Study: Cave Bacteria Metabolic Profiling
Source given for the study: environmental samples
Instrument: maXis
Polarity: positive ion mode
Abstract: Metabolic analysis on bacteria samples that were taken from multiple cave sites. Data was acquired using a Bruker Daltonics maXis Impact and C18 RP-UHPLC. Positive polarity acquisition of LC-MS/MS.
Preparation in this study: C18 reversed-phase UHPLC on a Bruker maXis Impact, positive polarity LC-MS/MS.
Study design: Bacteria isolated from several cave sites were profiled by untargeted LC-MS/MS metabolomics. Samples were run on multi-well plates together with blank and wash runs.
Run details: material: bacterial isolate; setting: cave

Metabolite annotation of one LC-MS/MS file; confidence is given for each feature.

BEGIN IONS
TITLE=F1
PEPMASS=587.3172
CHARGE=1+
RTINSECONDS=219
183.149 999 C10H19N2O+
344.181 939 C15H26N3O6+
227.102 754
286.176 653 C13H24N3O4+
155.081 583 C7H11N2O2+
199.107 445 C9H15N2O3+
127.087 367 C6H11N2O+
217.132 367 C13H17N2O+
229.115 352 C5H17N4O6+
229.156 337 C11H21N2O3+
211.145 316 C11H19N2O2+
116.071 300 C5H10NO2+
120.080 293 C8H10N+
263.140 240 C14H19N2O3+
284.141 229
326.206 208
245.126 200
215.140 175 C10H19N2O3+
326.170 164
235.148 163 C18H19+
345.183 163
360.190 161
110.070 157 C5H8N3+
197.127 153
491.255 153 C24H35N4O7+
183.114 150 C9H15N2O2+
233.138 146
244.132 139
END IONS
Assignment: C29H43N6O7+; most likely C29H42N6O7 as [M+H]+. No structure assigned. Class: Polypeptides.
Ranked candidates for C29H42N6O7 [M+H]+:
  9% CC(C)CC(NC(=O)C1CCCN1C(=O)C(Cc1ccccc1)NC(=O)C1CCCN1C(=O)CN)C(=O)NCC(=O)O (in silico)
  3% CCC(C)C(NC(=O)C1CCCN1C(=O)C(Cc1ccccc1)NC(=O)C1CCCN1C(=O)CN)C(=O)NCC(=O)O (in silico)
  88% none of these

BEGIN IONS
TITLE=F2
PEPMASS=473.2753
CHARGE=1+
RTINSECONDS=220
229.155 999 C11H21N2O3+
217.134 393 C13H17N2O+
230.158 162
245.128 106 C14H17N2O2+
183.149 85 C10H19N2O+
120.081 76 C8H10N+
376.220 42 C20H30N3O4+
218.135 41
END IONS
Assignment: C25H37N4O5+; most likely C25H36N4O5 as [M+H]+. No structure assigned. Class: Polypeptides.
Ranked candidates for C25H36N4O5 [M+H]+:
  19% CCC(C)C(NC(=O)C1CCCN1C(=O)C(Cc1ccccc1)NC(=O)C1CCCN1)C(=O)O (in silico)
  3% CC(C)CC(NC(=O)C1CCCN1C(=O)C(Cc1ccccc1)NC(=O)C1CCCN1)C(=O)O (in silico)
  78% none of these

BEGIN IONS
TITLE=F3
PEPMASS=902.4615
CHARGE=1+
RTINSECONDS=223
229.155 999 C11H21N2O3+
440.250 991
212.103 513 C9H14N3O3+
902.461 380 C42H64N9O13+ (precursor)
350.134 334
441.251 265
435.224 149
230.157 123
674.311 121
463.218 115
184.107 102
343.198 92
120.080 88 C8H10N+
442.250 86
332.124 85
447.187 73
560.274 72
201.123 64
213.107 61
351.138 59
423.222 59
167.081 58
675.313 51
309.153 50
657.289 47
360.190 47
544.207 45
272.126 42
END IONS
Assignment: C42H64N9O13+; most likely C42H63N9O13 as [M+H]+. No structure assigned. Class: Peptidomimetics.
Ranked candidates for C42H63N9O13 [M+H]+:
  14% CCC(C)C(NC(=O)C1CCCN1C(=O)C(CC(N)=O)NC(=O)C1CCCN1C(=O)C(NC(=O)C(CC(=O)O)NC(=O)C(CO)NC(=O)C(N)Cc1ccccc1)C(C)CC)C(=O)O
  86% none of these

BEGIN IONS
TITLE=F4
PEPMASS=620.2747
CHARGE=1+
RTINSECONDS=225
217.134 999 C13H17N2O+
245.128 681 C14H17N2O2+
360.191 302
263.139 253 C14H19N2O3+
233.095 204
540.005 200
261.091 175
116.071 175 C5H10NO2+
218.137 153
185.092 135 C8H13N2O3+
211.144 113 C11H19N2O2+
558.016 86
246.131 84
229.155 83 C11H21N2O3+
183.149 82 C10H19N2O+
167.082 82 C8H11N2O2+
340.133 78
184.074 77
120.081 74 C8H10N+
344.122 69
136.076 68 C8H10NO+
361.194 66
393.970 54
475.992 54
477.988 53
415.970 51
326.206 51
455.986 51
END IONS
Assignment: C29H42N5O8S+; most likely C29H41N5O8S as [M+H]+. No structure assigned.
Ranked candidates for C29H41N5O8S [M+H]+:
  23% CSCCC(NC(=O)C(N)CCC(=O)O)C(=O)N1CCCC1C(=O)NC(Cc1ccccc1)C(=O)N1CCCC1C(=O)O (in silico)
  77% none of these

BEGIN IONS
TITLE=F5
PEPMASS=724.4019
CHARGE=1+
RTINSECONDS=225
365.218 999
480.282 994
337.223 783
724.401 499 C37H54N7O8+ (precursor)
183.150 312 C10H19N2O+
481.284 265
609.338 218
366.220 216
155.082 205 C7H11N2O2+
252.134 198 C12H18N3O3+
217.133 186 C13H17N2O+
338.226 175
245.129 172 C14H17N2O2+
211.144 151 C11H19N2O2+
627.350 89 C32H47N6O7+
399.203 85
326.206 76
240.170 70 C12H22N3O2+
268.166 70 C13H22N3O3+
482.285 68
229.154 63 C11H21N2O3+
610.343 55
581.344 50
383.229 47
342.181 44
224.140 41 C11H18N3O2+
512.286 41
484.293 40
END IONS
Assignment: C37H54N7O8+; most likely C37H53N7O8 as [M+H]+. No structure assigned. Class: Polypeptides.
Ranked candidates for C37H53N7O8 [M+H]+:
  15% CCC(C)C(NC(=O)C1CCCN1C(=O)CNC(=O)C1CCCN1C(=O)C(Cc1ccccc1)NC(=O)C1CCCN1)C(=O)N1CCCC1C(=O)O (in silico)
  3% CC(C)CC(NC(=O)C1CCCN1C(=O)CNC(=O)C1CCCN1C(=O)C(Cc1ccccc1)NC(=O)C1CCCN1)C(=O)N1CCCC1C(=O)O (in silico)
  82% none of these

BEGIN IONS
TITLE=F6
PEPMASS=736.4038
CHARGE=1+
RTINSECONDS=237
257.128 999 C15H17N2O2+
201.139 760 C13H17N2+
229.134 572 C14H17N2O+
736.402 522 C38H54N7O8+ (precursor)
213.124 396 C10H17N2O3+
621.338 302
411.203 283
132.080 240 C9H10N+
349.222 215
593.343 206
258.132 177
377.219 149
202.142 140
183.150 137 C10H19N2O+
211.144 116 C11H19N2O2+
622.340 114
167.082 107 C8H11N2O2+
230.136 101
264.134 96 C13H18N3O3+
116.070 93 C5H10NO2+
412.205 88
326.208 66
354.178 59
594.345 59
524.286 58
492.282 55
639.350 53 C33H47N6O7+
508.254 52
END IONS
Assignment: C38H54N7O8+; most likely C38H53N7O8 as [M+H]+. No structure assigned.

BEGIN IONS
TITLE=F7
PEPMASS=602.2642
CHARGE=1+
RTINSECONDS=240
217.133 999 C13H17N2O+
245.128 499 C14H17N2O2+
340.132 383
360.190 239
116.071 186 C5H10NO2+
218.137 183
263.138 146
167.082 115 C8H11N2O2+
246.131 96
459.205 76
341.136 76
243.079 75
213.123 61 C10H17N2O3+
257.096 60
215.085 56
312.136 49
342.131 44
361.193 43
460.205 40
END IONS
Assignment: C29H40N5O7S+; most likely C29H39N5O7S as [M+H]+. No structure assigned.
Ranked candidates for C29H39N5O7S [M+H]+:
  22% CSCCC(NC(=O)C1CCC(=O)N1)C(=O)N1CCCC1C(=O)NC(Cc1ccccc1)C(=O)N1CCCC1C(=O)O (in silico)
  78% none of these

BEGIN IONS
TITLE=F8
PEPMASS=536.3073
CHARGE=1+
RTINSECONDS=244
229.155 999 C11H21N2O3+
326.207 818
327.211 148
230.158 135
183.113 72 C9H15N2O2+
195.114 41 C10H15N2O2+
END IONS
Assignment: C26H42N5O7+; most likely C26H41N5O7 as [M+H]+. No structure assigned. Class: Polypeptides.
Ranked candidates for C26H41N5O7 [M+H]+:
  10% CCC(C)C(NC(=O)C1CCCN1C(=O)C1CCCN1C(=O)C(NC(=O)C1CCC(=O)N1)C(C)C)C(=O)O (in silico)
  6% CC(C)CC(NC(=O)C1CCCN1C(=O)C1CCCN1C(=O)C(NC(=O)C1CCC(=O)N1)C(C)C)C(=O)O (in silico)
  84% none of these

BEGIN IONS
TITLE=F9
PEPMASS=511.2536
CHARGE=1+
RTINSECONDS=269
227.118 999 C14H15N2O+
255.113 931 C15H15N2O2+
283.107 310
256.116 211
228.120 178
130.066 151 C9H8N+
229.154 128 C11H21N2O3+
284.113 80
131.068 50
END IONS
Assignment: C27H35N4O6+; most likely C27H34N4O6 as [M+H]+. No structure assigned.

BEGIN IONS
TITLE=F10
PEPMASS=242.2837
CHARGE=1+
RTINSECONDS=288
142.160 999 C9H20N+
242.283 854 C16H36N+ (precursor)
186.221 579 C12H28N+
100.112 508 C6H14N+
184.206 281 C12H26N+
143.164 275
128.142 124 C8H18N+
101.115 105
154.073 103
240.053 103
130.161 89 C8H20N+
113.036 88
121.100 84
103.053 76
124.047 70
113.059 65
139.024 65
185.208 65
226.139 63
78.023 61
179.143 61
222.000 61
93.045 60
167.065 60
213.192 59
105.072 57
129.047 55
135.117 55
END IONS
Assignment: The ion is C16H36N+. Class: Organonitrogen compounds.

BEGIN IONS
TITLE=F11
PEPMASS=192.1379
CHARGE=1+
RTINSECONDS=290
119.050 999 C8H7O+
91.055 860 C7H7+
150.092 286 C9H12NO+
192.139 276 C12H18NO+ (precursor)
120.056 180
109.065 169 C7H9O+
118.066 139 C8H8N+
77.043 111
131.930 104
82.879 102
117.059 101
132.049 100
149.946 100
158.071 98
107.087 97 C8H11+
178.123 95 C11H16NO+
116.048 94
140.000 92
175.012 92
107.046 91
136.065 91
133.070 90
119.005 88
120.943 88
91.972 84
108.981 82
110.951 82
123.090 81
END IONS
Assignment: C12H18NO+; most likely C12H17NO as [M+H]+. No structure assigned.
Ranked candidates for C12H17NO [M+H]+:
  25% DEET, CCN(CC)C(=O)c1cccc(C)c1
  75% none of these

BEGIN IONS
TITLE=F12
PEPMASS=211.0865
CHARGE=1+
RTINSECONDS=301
169.076 999 C11H9N2+
193.076 897 C13H9N2+
211.086 466 C13H11N2O+ (precursor)
167.061 243 C11H7N2+
170.078 185
185.072 131 C11H9N2O+
130.085 115
166.066 102 C12H8N+
168.070 88
154.074 80
140.049 78
98.060 73
115.053 72
184.074 70 C12H10NO+
192.065 64
130.109 57
86.097 55
105.031 52
128.060 52
137.071 52
185.102 51
140.144 49
106.038 48
194.080 48
109.066 47
116.911 47
141.051 47
143.060 46
END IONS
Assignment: C13H10N2O, [M+H]+: 1-acetyl beta carboline or an isomer (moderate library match). CC(=O)c1nccc2c1[nH]c1ccccc12. Compound class: Alkaloids and derivatives > Harmala alkaloids.

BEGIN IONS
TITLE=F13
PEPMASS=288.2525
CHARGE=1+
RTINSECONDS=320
224.237 999 C15H30N+
225.240 133
242.246 126 C15H32NO+
95.087 97 C7H11+
270.239 83
226.245 78
96.090 63
201.091 60
219.094 49
110.111 49
237.092 46
204.156 46
215.115 46
231.131 46
98.097 45 C6H12N+
136.073 44
137.096 44 C9H13O+
190.037 44
84.093 43
196.118 43
116.061 43
109.100 41 C8H13+
153.142 40
END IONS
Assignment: The ion is C16H34NO3+.

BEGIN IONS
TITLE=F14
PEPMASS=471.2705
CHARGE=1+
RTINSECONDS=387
299.258 999 C18H35O3+
300.261 208
155.010 130 C3H8O5P+
98.984 115 H4O4P+
173.021 68 C3H10O6P+
109.101 41 C8H13+
END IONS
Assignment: Lipid LPG 15:0 (C21H43O9P, [M+H]+); chains and positions are not fixed.

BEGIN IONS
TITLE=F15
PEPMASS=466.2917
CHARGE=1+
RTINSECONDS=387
325.272 999 C20H37O3+
326.275 200
294.278 197 C19H36NO+
266.140 140
299.257 128 C18H35O3+
173.023 121
275.154 120
135.116 113 C10H15+
121.099 94
151.156 93
251.238 88 C17H31O+
327.280 88
95.087 79 C7H11+
239.046 76 C11H12O4P+
155.010 73 C3H8O5P+
136.932 72
172.100 71
183.041 71 C5H12O5P+
295.202 71 C14H32O4P+
241.122 69
97.064 68 C6H9O+
98.986 68 H4O4P+
165.100 68
277.127 68
254.102 67
255.082 65
99.007 64 C4H3O3+
81.069 64 C6H9+
END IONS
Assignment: LPE 17:1, C22H44NO7P, [M+H]+; lysophosphatidylethanolamine by its class-specific fragments.

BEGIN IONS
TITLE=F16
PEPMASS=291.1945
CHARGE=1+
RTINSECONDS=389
249.184 999 C16H25O2+
233.153 297 C15H21O2+
250.187 225
191.107 69 C12H15O2+
234.161 55
217.123 53 C14H17O2+
251.198 48
147.046 47 C9H7O2+
227.129 41
END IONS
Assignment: The ion is C18H27O3+.
Ranked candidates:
  8% COC(=O)CC(O)c1cc(C(C)(C)C)c(O)c(C(C)(C)C)c1 as [M+H-H2O]+
  5% 1-(3,5-ditert-butyl-4-hydroxyphenyl)butane-1,3-dione, CC(=O)CC(=O)c1cc(C(C)(C)C)c(O)c(C(C)(C)C)c1 as [M+H]+
  87% none of these

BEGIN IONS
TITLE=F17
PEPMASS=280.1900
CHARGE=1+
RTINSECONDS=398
224.128 999 C12H18NO3+
280.190 553 C16H26NO3+ (precursor)
225.132 171
195.089 150
152.106 142 C9H14NO+
150.091 109 C9H12NO+
109.101 71 C8H13+
194.081 56 C10H12NO3+
137.097 49 C9H13O+
110.097 42 C7H12N+
151.106 41
182.114 41
END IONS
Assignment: C16H26NO3+; most likely C16H25NO3 as [M+H]+. No structure assigned.

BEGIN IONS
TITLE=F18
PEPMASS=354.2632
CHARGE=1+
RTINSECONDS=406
182.117 999 C10H16NO2+
200.129 937 C10H18NO3+
312.253 334 C18H34NO3+
154.121 330 C9H16NO+
165.092 237 C10H13O2+
137.097 220 C9H13O+
164.106 198 C10H14NO+
109.101 185 C8H13+
136.112 163 C9H14N+
183.103 154 C10H15O3+
224.128 154 C12H18NO3+
123.082 129 C8H11O+
313.257 120
201.132 115
119.086 108 C9H11+
147.080 102 C10H11O+
294.242 93 C18H32NO2+
155.127 80
166.096 80
178.119 76
95.086 73 C7H11+
242.140 69 C12H20NO4+
196.135 62 C11H18NO2+
165.114 62 C7H17O4+
121.102 61 C9H13+
100.039 60 C4H6NO2+
108.080 54 C7H10N+
225.125 54
END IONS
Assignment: The ion is C20H36NO4+.

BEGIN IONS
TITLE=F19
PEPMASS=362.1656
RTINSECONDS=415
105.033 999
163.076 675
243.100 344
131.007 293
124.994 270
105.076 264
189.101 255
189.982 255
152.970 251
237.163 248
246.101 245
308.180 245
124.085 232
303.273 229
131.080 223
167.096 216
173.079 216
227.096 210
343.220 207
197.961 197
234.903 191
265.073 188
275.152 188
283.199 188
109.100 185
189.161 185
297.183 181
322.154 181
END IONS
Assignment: No annotation.

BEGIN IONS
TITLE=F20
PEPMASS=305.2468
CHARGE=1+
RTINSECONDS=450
201.164 999 C15H21+
269.224 323 C20H29+
133.101 250 C10H13+
173.133 247 C13H17+
95.085 228 C7H11+
213.162 183
159.117 167 C12H15+
147.117 165 C11H15+
119.087 162 C9H11+
91.053 154 C7H7+
121.016 149
107.086 145 C8H11+
154.083 145
135.118 144 C10H15+
157.105 135
103.055 133 C8H7+
131.084 128 C10H11+
161.131 128 C12H17+
174.134 128
202.166 116
145.102 112 C11H13+
143.085 110 C11H11+
199.149 107
287.237 107 C20H31O+
288.238 105
151.083 99
305.243 97
125.137 93
END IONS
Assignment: The ion is C20H33O2+.

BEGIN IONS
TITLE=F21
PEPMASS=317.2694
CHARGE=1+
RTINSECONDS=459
95.086 999 C7H11+
109.101 879 C8H13+
137.133 544 C10H17+
299.261 440 C18H35O3+
97.102 310 C7H13+
85.103 278
123.118 267 C9H15+
81.070 248 C6H9+
159.084 245
96.089 221
135.118 190 C10H15+
151.152 170
223.205 155 C15H27O+
165.166 153 C12H21+
112.994 150
243.230 146 C15H31O2+
93.070 141 C7H9+
83.095 139
158.099 137
161.062 137
300.264 137
315.177 135
280.304 130
176.150 126
84.091 124
103.073 124
111.115 122 C8H15+
308.024 119
END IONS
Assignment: The ion is C18H37O4+.

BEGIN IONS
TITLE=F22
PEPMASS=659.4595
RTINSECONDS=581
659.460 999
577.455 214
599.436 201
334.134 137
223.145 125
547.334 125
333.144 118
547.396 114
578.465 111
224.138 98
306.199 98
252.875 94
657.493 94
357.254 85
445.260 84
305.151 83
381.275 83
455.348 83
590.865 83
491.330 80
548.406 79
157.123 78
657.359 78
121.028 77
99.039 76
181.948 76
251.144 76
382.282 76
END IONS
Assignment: Unassigned.

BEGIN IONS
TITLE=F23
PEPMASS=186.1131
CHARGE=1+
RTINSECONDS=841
101.060 999 C5H9O2+
87.044 499 C4H7O2+
126.091 190 C7H12NO+
112.077 114 C6H10NO+
100.076 103 C5H10NO+
102.063 78
127.094 46
88.047 44
END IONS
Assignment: The ion is C9H16NO3+.
